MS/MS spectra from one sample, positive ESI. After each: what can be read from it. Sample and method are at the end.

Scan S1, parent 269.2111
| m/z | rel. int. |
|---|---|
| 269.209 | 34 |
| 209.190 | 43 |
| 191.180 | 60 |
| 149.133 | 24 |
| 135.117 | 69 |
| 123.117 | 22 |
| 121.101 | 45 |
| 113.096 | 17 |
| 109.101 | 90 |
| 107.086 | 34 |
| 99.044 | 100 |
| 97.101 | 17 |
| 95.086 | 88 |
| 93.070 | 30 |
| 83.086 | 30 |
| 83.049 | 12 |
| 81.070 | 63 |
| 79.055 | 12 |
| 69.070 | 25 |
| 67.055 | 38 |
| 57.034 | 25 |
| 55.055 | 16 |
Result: Composition C16H29O3+; not identified further. Confidence 0.99. Observed at 6.2 min.
Annotated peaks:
269.209: precursor
209.190: C14H25O+
191.180: C14H23+
149.133: C11H17+
135.117: C10H15+
123.117: C9H15+
121.101: C9H13+
113.096: C7H13O+
109.101: C8H13+
107.086: C8H11+
99.044: C5H7O2+
97.101: C7H13+
95.086: C7H11+
93.070: C7H9+
83.086: C6H11+
83.049: C5H7O+
81.070: C6H9+
79.055: C6H7+
69.070: C5H9+
67.055: C5H7+
57.034: C3H5O+
55.055: C4H7+

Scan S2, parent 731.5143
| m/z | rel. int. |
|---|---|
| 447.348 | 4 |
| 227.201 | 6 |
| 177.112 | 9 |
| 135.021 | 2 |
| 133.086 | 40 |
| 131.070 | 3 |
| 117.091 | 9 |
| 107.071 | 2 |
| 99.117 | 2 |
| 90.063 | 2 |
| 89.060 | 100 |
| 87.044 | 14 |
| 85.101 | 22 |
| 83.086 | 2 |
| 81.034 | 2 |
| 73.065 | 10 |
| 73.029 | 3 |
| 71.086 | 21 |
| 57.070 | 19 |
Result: C36H75O14+; most likely C36H74O14 as [M+H]+. No structure assigned. Confidence 0.93. Observed at 6.3 min.
Annotated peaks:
227.201: C14H27O2+
117.091: C6H13O2+
89.060: C4H9O2+
87.044: C4H7O2+
85.101: C6H13+
73.065: C4H9O+
71.086: C5H11+
57.070: C4H9+
Possible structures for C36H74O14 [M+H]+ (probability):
CCCCCCCCCCOCCOCCOCCOCCOCCOCCOCCOCCOCCOCCOCCOCCOCCO (0.48)
something else (0.52)

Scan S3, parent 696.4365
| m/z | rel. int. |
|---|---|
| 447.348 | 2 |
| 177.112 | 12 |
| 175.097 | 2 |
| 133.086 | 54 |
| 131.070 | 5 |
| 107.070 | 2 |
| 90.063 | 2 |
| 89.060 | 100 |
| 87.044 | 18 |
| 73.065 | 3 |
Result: [M+NH4]+ of C30H62O16: HO-PEG15-OH, OCCOCCOCCOCCOCCOCCOCCOCCOCCOCCOCCOCCOCCOCCOCCO, or an isomer much like it. Class: Organooxygen compounds. Confidence 0.92. Observed at 6.6 min.
Annotated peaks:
131.070: C6H11O3+
89.060: C4H9O2+
87.044: C4H7O2+
Possible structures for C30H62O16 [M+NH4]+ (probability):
HO-PEG15-OH, OCCOCCOCCOCCOCCOCCOCCOCCOCCOCCOCCOCCOCCOCCOCCO (0.45)
something else (0.55)

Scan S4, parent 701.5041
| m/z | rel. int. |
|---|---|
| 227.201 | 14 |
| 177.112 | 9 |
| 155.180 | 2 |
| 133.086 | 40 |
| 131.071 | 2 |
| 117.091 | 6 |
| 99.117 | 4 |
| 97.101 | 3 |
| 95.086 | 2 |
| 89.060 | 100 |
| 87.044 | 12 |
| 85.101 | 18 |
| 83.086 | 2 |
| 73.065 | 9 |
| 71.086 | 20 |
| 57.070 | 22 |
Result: Composition C35H73O13+; not identified further. Confidence 0.99. Observed at 6.6 min.
Annotated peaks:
227.201: C14H27O2+
117.091: C6H13O2+
89.060: C4H9O2+
87.044: C4H7O2+
85.101: C6H13+
73.065: C4H9O+
71.086: C5H11+
57.070: C4H9+

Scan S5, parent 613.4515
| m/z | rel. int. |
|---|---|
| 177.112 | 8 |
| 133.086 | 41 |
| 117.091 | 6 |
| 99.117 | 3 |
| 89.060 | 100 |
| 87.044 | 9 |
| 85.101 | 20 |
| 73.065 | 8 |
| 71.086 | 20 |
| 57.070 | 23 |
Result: Composition C31H65O11+; not identified further. Confidence 0.97. Observed at 6.7 min.
Annotated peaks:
117.091: C6H13O2+
89.060: C4H9O2+
87.044: C4H7O2+
85.101: C6H13+
73.065: C4H9O+
71.086: C5H11+
57.070: C4H9+

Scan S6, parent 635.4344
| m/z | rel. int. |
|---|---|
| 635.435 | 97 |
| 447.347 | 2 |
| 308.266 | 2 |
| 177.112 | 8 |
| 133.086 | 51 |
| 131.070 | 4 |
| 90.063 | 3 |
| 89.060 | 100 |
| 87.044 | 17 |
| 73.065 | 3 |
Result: C31H64NaO11+; most likely C31H64O11 as [M+Na]+. No structure assigned. Class: Organooxygen compounds. This ion alone may not settle the call. Confidence 0.90. Observed at 6.7 min.
Annotated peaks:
635.435: precursor
89.060: C4H9O2+
87.044: C4H7O2+

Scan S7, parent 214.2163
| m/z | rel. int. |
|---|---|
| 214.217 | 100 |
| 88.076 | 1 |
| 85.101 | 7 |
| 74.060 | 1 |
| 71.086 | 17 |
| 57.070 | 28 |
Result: Composition C13H28NO+; not identified further. Confidence 1.00. Observed at 6.7 min.
Annotated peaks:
214.217: precursor
85.101: C6H13+
74.060: C3H8NO+
71.086: C5H11+
57.070: C4H9+

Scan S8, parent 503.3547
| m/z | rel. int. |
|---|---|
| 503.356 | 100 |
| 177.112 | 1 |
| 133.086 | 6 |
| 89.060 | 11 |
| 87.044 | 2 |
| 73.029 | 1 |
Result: C25H52NaO8+; most likely C25H52O8 as [M+Na]+. No structure assigned. This ion alone may not settle the call. Confidence 0.91. Observed at 6.7 min.
Annotated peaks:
503.356: precursor
89.060: C4H9O2+
87.044: C4H7O2+
73.029: C3H5O2+

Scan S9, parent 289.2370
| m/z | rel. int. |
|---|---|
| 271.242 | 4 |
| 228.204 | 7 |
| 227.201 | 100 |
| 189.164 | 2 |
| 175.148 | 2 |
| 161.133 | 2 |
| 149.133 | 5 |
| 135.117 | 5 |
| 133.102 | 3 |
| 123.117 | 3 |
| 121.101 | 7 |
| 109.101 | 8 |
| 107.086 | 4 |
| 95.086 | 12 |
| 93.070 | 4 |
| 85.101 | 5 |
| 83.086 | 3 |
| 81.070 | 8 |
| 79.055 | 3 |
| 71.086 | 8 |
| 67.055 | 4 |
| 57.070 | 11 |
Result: C16H33O4+; most likely C16H32O4 as [M+H]+. No structure assigned. Confidence 1.00. Observed at 6.8 min.
Annotated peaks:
227.201: C14H27O2+
149.133: C11H17+
135.117: C10H15+
121.101: C9H13+
109.101: C8H13+
107.086: C8H11+
95.086: C7H11+
93.070: C7H9+
85.101: C6H13+
81.070: C6H9+
71.086: C5H11+
67.055: C5H7+
57.070: C4H9+
Possible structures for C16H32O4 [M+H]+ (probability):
Diethylene glycol monolaurate, CCCCCCCCCCCC(=O)OCCOCCO (0.29)
something else (0.71)

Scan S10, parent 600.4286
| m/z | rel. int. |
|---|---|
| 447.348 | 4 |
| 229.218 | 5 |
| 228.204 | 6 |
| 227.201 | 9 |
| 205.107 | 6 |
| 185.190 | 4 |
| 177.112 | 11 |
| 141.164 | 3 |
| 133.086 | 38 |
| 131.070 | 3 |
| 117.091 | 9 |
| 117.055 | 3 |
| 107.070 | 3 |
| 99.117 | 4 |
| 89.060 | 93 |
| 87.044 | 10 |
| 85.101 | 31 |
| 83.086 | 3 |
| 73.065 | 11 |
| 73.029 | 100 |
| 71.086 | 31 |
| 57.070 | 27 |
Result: C29H62NO11+; most likely C29H58O11 as [M+NH4]+. No structure assigned. Confidence 0.98. Observed at 6.9 min.
Annotated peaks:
229.218: C14H29O2+
227.201: C14H27O2+
205.107: C9H17O5+
117.091: C6H13O2+
89.060: C4H9O2+
87.044: C4H7O2+
85.101: C6H13+
73.065: C4H9O+
73.029: C3H5O2+
71.086: C5H11+
57.070: C4H9+
Possible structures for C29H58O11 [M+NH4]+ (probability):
CCCCCCCCCCOCCOCCOCCOCCOCCOCCOCCOCCOCCC(=O)O (0.30)
CCCCCCCCCCOCCOCCOCCOCCOCCOCCOCCOCCOCC(=O)OC (0.07)
something else (0.63)

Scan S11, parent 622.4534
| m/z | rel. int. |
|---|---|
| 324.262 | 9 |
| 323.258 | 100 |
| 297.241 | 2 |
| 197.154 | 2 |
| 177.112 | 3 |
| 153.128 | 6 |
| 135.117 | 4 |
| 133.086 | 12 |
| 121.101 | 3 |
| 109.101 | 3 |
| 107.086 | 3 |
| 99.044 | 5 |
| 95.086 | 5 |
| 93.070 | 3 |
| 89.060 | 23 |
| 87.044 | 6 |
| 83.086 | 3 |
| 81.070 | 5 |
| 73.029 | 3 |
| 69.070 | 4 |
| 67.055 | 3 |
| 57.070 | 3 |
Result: C32H64NO10+; most likely C32H60O10 as [M+NH4]+. No structure assigned. Confidence 0.94. Observed at 6.9 min.
Annotated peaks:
323.258: C20H35O3+
153.128: C10H17O+
99.044: C5H7O2+
95.086: C7H11+
89.060: C4H9O2+
87.044: C4H7O2+
81.070: C6H9+
69.070: C5H9+

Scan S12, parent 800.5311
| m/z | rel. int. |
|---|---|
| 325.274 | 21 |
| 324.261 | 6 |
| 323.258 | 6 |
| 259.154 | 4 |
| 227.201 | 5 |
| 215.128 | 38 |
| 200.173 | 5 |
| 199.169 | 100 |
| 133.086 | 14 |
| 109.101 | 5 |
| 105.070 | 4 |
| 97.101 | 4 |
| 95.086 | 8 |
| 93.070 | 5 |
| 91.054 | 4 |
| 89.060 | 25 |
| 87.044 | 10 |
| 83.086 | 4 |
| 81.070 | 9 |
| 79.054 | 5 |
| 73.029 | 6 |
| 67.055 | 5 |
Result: C39H78NO15+; most likely C39H74O15 as [M+NH4]+. No structure assigned. Class: Fatty Acyls. Confidence 0.94. Observed at 6.9 min.
Annotated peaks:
325.274: C20H37O3+
323.258: C20H35O3+
259.154: C13H23O5+
227.201: C14H27O2+
215.128: C11H19O4+
199.169: C12H23O2+
109.101: C8H13+
105.070: C8H9+
97.101: C7H13+
95.086: C7H11+
93.070: C7H9+
91.054: C7H7+
89.060: C4H9O2+
87.044: C4H7O2+
83.086: C6H11+
81.070: C6H9+
79.054: C6H7+
73.029: C3H5O2+
67.055: C5H7+
Possible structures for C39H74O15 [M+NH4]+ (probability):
CCCCCCCCCC(=O)OCCOCCOCCOCCOCCOCCOCCOCCOCCOCCOC(=O)CCCCCCCC(=O)O (in silico) (0.10)
something else (0.90)

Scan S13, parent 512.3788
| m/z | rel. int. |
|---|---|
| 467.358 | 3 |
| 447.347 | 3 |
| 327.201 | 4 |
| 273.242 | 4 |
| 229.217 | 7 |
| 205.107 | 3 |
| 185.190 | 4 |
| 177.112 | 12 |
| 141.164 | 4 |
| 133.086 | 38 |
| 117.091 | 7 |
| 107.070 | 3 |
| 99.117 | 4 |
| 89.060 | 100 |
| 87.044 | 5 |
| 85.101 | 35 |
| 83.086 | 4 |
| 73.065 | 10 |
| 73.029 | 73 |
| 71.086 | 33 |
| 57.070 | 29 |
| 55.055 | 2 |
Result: C25H54NO9+; most likely C25H50O9 as [M+NH4]+. No structure assigned. Confidence 0.91. Observed at 6.9 min.
Annotated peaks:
327.201: C14H31O8+
229.217: C14H29O2+
117.091: C6H13O2+
99.117: C7H15+
89.060: C4H9O2+
87.044: C4H7O2+
85.101: C6H13+
83.086: C6H11+
73.065: C4H9O+
73.029: C3H5O2+
71.086: C5H11+
57.070: C4H9+
Possible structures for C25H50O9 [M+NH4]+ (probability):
CCCCCCCCCCOCCOCCOCCOCCOCCOCCOCCOC=O (in silico) (0.16)
something else (0.84)

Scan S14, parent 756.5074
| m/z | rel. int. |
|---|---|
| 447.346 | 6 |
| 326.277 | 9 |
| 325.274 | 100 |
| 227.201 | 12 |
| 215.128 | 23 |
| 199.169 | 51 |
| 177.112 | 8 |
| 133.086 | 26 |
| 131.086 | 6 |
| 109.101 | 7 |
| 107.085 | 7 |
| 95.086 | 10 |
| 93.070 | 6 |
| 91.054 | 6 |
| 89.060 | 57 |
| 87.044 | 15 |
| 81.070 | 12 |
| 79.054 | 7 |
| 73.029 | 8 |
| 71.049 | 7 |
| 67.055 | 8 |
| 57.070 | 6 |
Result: C37H74NO14+; most likely C37H70O14 as [M+NH4]+. No structure assigned. Confidence 0.94. Observed at 6.9 min.
Annotated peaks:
325.274: C20H37O3+
227.201: C14H27O2+
215.128: C11H19O4+
199.169: C12H23O2+
109.101: C8H13+
107.085: C8H11+
95.086: C7H11+
93.070: C7H9+
91.054: C7H7+
89.060: C4H9O2+
87.044: C4H7O2+
81.070: C6H9+
79.054: C6H7+
73.029: C3H5O2+
71.049: C4H7O+
67.055: C5H7+
57.070: C4H9+

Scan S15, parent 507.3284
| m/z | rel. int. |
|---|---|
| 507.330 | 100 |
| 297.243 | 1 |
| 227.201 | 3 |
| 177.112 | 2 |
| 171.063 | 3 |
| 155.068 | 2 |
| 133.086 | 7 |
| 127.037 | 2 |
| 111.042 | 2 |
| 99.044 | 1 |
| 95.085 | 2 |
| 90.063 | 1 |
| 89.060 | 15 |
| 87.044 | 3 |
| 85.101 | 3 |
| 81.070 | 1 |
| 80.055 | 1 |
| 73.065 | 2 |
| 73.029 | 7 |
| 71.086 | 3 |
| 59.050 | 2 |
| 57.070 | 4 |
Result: C27H48NaO7+; most likely C27H48O7 as [M+Na]+. No structure assigned. Confidence 0.96. Observed at 6.9 min.
Annotated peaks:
507.330: precursor
297.243: C18H33O3+
227.201: C14H27O2+
171.063: C6H12NaO4+
155.068: C6H12NaO3+
127.037: C4H8NaO3+
111.042: C4H8NaO2+
99.044: C5H7O2+
95.085: C7H11+
87.044: C4H7O2+
85.101: C6H13+
81.070: C6H9+
73.065: C4H9O+
73.029: C3H5O2+
71.086: C5H11+
59.050: C3H7O+
57.070: C4H9+
Possible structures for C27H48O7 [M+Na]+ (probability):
CCCCCCC(C)(C)c1ccc(OCCOCCOCCOCCOCCOCCO)cc1 (0.35)
CCCCCCCCCc1ccc(OCCOCCOCCOCCOCCOCCO)cc1 (0.06)
something else (0.59)

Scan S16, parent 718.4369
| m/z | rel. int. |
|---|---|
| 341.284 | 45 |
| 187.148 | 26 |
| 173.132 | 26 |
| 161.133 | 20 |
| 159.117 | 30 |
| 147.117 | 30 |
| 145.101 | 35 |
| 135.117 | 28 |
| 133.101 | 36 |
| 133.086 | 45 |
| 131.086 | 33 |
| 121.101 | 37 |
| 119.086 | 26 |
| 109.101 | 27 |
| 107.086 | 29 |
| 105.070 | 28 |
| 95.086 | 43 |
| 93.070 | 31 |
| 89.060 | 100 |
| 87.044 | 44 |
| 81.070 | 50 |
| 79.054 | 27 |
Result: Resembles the [M+NH4]+ spectrum of a known compound (CC1(C)CCC2(C(=O)OC3OC(CO)C(O)C(O)C3O)CCC3(C)C(=CCC4C5(C)CC(O)C(O)C(C)(C)C5C(O)CC43C)C2C1O, m/z 684.4317); the precursor differs by +H2O2. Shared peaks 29, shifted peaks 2. Ion C36H64NO13+, neutral C36H60O13. The scaffold is a hypothesis. Observed at 7.0 min.
Annotated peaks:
187.148: C14H19+
173.132: C13H17+
161.133: C12H17+
159.117: C12H15+
147.117: C11H15+
145.101: C11H13+
135.117: C10H15+
121.101: C9H13+
119.086: C9H11+
109.101: C8H13+
107.086: C8H11+
105.070: C8H9+
95.086: C7H11+
93.070: C7H9+
89.060: C4H9O2+
81.070: C6H9+
79.054: C6H7+

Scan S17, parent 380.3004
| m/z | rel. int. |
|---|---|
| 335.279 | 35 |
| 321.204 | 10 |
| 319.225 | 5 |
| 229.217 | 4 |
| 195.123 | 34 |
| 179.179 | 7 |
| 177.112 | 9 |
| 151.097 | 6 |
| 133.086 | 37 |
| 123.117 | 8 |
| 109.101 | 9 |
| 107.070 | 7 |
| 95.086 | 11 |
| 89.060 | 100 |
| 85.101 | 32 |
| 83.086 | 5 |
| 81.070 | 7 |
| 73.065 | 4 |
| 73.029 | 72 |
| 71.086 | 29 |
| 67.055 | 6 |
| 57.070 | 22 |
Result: C19H42NO6+; most likely C19H38O6 as [M+NH4]+. No structure assigned. Confidence 0.96. Observed at 7.1 min.
Annotated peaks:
335.279: C18H39O5+
229.217: C14H29O2+
195.123: C8H19O5+
179.179: C13H23+
151.097: C6H15O4+
123.117: C9H15+
109.101: C8H13+
107.070: C4H11O3+
95.086: C7H11+
89.060: C4H9O2+
85.101: C6H13+
83.086: C6H11+
81.070: C6H9+
73.029: C3H5O2+
71.086: C5H11+
67.055: C5H7+
57.070: C4H9+
Possible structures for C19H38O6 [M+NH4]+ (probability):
CCCCCCCCCCOCCOCCOCCOCCOC=O (in silico) (0.18)
something else (0.82)

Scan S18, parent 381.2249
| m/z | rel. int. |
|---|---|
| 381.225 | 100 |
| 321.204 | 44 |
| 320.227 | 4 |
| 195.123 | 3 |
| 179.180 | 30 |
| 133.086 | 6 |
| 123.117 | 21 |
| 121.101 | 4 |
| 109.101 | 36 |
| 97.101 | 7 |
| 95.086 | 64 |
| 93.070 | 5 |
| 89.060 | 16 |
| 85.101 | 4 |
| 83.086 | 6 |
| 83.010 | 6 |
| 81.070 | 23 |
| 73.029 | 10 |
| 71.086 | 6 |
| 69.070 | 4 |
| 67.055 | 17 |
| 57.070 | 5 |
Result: C19H34NaO6+; most likely C19H34O6 as [M+Na]+. No structure assigned. Confidence 0.96. Observed at 7.1 min.
Annotated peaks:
381.225: precursor
321.204: C17H30NaO4+
195.123: C8H19O5+
179.180: C13H23+
123.117: C9H15+
121.101: C9H13+
109.101: C8H13+
97.101: C7H13+
95.086: C7H11+
93.070: C7H9+
89.060: C4H9O2+
85.101: C6H13+
83.086: C6H11+
83.010: C2H4NaO2+
81.070: C6H9+
73.029: C3H5O2+
71.086: C5H11+
69.070: C5H9+
67.055: C5H7+
57.070: C4H9+
Possible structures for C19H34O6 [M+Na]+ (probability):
CCCCCCCCCCC(OC(C)=O)C(COC(C)=O)OC(C)=O (in silico) (0.10)
(8,10-diacetyloxy-5,7,9-trimethyldecyl) acetate, CC(=O)OCCCCC(C)CC(C)C(OC(C)=O)C(C)COC(C)=O (0.07)
2,2-bis(acetyloxymethyl)undecyl acetate, CCCCCCCCCC(COC(C)=O)(COC(C)=O)COC(C)=O (0.03)
something else (0.80)

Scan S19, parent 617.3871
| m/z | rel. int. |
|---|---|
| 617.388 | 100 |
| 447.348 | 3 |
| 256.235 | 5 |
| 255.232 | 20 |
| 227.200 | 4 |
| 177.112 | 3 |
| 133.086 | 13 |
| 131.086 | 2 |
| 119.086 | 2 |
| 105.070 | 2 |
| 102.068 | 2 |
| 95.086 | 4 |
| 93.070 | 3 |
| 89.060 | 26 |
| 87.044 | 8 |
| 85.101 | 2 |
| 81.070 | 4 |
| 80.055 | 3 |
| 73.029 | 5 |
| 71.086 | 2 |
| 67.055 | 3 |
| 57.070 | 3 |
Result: C30H58NaO11+; most likely C30H58O11 as [M+Na]+. No structure assigned. This ion alone may not settle the call. Confidence 0.91. Observed at 7.2 min.
Annotated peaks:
617.388: precursor
447.348: C28H47O4+
255.232: C16H31O2+
227.200: C14H27O2+
119.086: C9H11+
105.070: C8H9+
95.086: C7H11+
93.070: C7H9+
89.060: C4H9O2+
87.044: C4H7O2+
85.101: C6H13+
81.070: C6H9+
73.029: C3H5O2+
71.086: C5H11+
67.055: C5H7+
57.070: C4H9+

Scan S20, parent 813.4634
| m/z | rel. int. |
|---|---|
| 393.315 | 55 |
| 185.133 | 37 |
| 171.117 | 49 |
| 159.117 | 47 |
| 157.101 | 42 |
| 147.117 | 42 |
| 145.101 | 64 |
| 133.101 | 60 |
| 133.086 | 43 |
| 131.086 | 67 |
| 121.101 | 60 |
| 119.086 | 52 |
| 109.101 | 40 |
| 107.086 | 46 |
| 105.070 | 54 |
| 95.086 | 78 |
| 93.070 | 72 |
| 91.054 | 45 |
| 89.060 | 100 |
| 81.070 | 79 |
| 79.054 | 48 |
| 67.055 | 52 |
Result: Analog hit: 3-Ara-28-Glc-Bayogenin | CC1(C)CCC2(C(=O)OC3OC(CO)C(O)C(O)C3O)CCC3(C)C(=CCC4C5(C)CC(O)C(OC6OCC(O)C(O)C6O)C(C)(CO)C5CCC43C)C2C1 | [M+H]+ | delta +30.0106 | +CH2O. 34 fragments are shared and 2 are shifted. So [M+H]+ of C42H68O15. The link is tentative. Observed at 7.2 min.
Annotated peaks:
185.133: C14H17+
171.117: C13H15+
159.117: C12H15+
157.101: C12H13+
147.117: C11H15+
145.101: C11H13+
121.101: C9H13+
119.086: C9H11+
109.101: C8H13+
107.086: C8H11+
105.070: C8H9+
95.086: C7H11+
93.070: C7H9+
91.054: C7H7+
81.070: C6H9+
79.054: C6H7+
67.055: C5H7+

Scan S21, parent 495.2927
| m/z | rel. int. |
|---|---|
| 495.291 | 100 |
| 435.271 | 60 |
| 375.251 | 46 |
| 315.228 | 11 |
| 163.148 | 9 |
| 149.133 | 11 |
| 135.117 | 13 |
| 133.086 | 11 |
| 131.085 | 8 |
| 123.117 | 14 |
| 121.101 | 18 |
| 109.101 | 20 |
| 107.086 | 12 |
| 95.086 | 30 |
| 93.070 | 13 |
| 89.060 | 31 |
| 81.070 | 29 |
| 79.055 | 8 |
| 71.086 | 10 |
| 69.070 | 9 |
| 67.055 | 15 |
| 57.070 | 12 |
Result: C25H44NaO8+; most likely C25H44O8 as [M+Na]+. No structure assigned. Confidence 0.93. Observed at 7.2 min.
Annotated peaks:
495.291: precursor
435.271: C23H40NaO6+
375.251: C21H36NaO4+
163.148: C12H19+
149.133: C11H17+
135.117: C10H15+
123.117: C9H15+
121.101: C9H13+
109.101: C8H13+
107.086: C8H11+
95.086: C7H11+
93.070: C7H9+
89.060: C4H9O2+
81.070: C6H9+
79.055: C6H7+
71.086: C5H11+
69.070: C5H9+
67.055: C5H7+
57.070: C4H9+

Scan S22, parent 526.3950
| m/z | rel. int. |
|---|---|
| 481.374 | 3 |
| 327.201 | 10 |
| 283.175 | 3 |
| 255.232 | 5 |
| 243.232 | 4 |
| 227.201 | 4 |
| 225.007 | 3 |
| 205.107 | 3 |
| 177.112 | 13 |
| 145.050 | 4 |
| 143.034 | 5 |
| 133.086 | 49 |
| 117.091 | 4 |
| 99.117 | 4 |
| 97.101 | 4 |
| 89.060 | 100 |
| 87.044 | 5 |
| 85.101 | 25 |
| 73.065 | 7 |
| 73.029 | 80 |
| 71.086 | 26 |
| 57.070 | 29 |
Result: C26H56NO9+; most likely C26H52O9 as [M+NH4]+. No structure assigned. Confidence 0.94. Observed at 7.3 min.
Annotated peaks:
327.201: C14H31O8+
255.232: C16H31O2+
243.232: C15H31O2+
143.034: C6H7O4+
117.091: C6H13O2+
89.060: C4H9O2+
87.044: C4H7O2+
85.101: C6H13+
73.065: C4H9O+
73.029: C3H5O2+
71.086: C5H11+
57.070: C4H9+
Possible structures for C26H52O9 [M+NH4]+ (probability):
CCCCCCCCCCCOCCOCCOCCOCCOCCOCCOCCOC=O (in silico) (0.09)
CCCCCCCCCCCC(=O)OCCOCCOCCOCCOCCOCCOCCO (0.06)
something else (0.85)

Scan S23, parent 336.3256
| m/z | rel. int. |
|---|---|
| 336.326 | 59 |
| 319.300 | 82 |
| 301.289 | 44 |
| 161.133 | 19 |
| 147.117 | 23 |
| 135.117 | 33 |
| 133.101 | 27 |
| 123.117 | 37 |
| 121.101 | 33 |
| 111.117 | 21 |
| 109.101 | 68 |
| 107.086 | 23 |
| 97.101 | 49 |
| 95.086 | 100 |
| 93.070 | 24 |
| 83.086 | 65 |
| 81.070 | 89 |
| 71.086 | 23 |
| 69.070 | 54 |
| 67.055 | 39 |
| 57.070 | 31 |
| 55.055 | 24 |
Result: C22H42NO+; most likely C22H41NO as [M+H]+. No structure assigned. Confidence 0.94. Observed at 7.3 min.
Annotated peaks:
336.326: precursor
319.300: C22H39O+
301.289: C22H37+
161.133: C12H17+
147.117: C11H15+
135.117: C10H15+
123.117: C9H15+
121.101: C9H13+
111.117: C8H15+
109.101: C8H13+
107.086: C8H11+
97.101: C7H13+
95.086: C7H11+
93.070: C7H9+
83.086: C6H11+
81.070: C6H9+
71.086: C5H11+
69.070: C5H9+
67.055: C5H7+
57.070: C4H9+
55.055: C4H7+

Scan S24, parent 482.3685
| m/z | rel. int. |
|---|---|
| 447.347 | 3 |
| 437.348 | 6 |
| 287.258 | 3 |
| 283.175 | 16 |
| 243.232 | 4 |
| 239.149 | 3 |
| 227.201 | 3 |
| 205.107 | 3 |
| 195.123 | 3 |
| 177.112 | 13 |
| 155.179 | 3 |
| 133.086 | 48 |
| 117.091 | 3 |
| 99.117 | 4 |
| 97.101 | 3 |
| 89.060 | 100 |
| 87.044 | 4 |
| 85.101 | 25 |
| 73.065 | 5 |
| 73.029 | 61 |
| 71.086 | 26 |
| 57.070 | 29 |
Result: C24H52NO8+; most likely C24H48O8 as [M+NH4]+. No structure assigned. Class: Carboxylic acids and derivatives. Confidence 0.94. Observed at 7.4 min.
Annotated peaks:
437.348: C23H49O7+
283.175: C12H27O7+
99.117: C7H15+
89.060: C4H9O2+
87.044: C4H7O2+
85.101: C6H13+
73.065: C4H9O+
73.029: C3H5O2+
71.086: C5H11+
57.070: C4H9+
Possible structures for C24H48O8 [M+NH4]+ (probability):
CCCCCCCCCCCOCCOCCOCCOCCOCCOCCOC=O (in silico) (0.06)
CCCCCCCCCCCC(=O)OCCOCCOCCOCCOCCOCCO (0.04)
something else (0.90)

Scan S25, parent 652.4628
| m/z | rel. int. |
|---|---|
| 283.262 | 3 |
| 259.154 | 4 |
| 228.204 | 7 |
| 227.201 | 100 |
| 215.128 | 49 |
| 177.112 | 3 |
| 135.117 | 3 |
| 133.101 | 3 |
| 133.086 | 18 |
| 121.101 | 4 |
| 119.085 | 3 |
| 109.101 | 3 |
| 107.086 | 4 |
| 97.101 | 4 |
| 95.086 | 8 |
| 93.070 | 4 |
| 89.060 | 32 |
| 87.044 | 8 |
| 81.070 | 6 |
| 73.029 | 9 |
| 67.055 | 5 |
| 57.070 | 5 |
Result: C33H66NO11+; most likely C33H62O11 as [M+NH4]+. No structure assigned. Confidence 0.92. Observed at 7.7 min.
Annotated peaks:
227.201: C14H27O2+
215.128: C11H19O4+
97.101: C7H13+
95.086: C7H11+
89.060: C4H9O2+
87.044: C4H7O2+
81.070: C6H9+
73.029: C3H5O2+
67.055: C5H7+
57.070: C4H9+
Possible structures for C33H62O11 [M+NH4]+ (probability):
CCCCCCCCCCCC(=O)OCCOCCOCCOCCOCCOCCOC(=O)CCCCCCCC(=O)O (in silico) (0.14)
something else (0.86)

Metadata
Instrument: Q Exactive
Run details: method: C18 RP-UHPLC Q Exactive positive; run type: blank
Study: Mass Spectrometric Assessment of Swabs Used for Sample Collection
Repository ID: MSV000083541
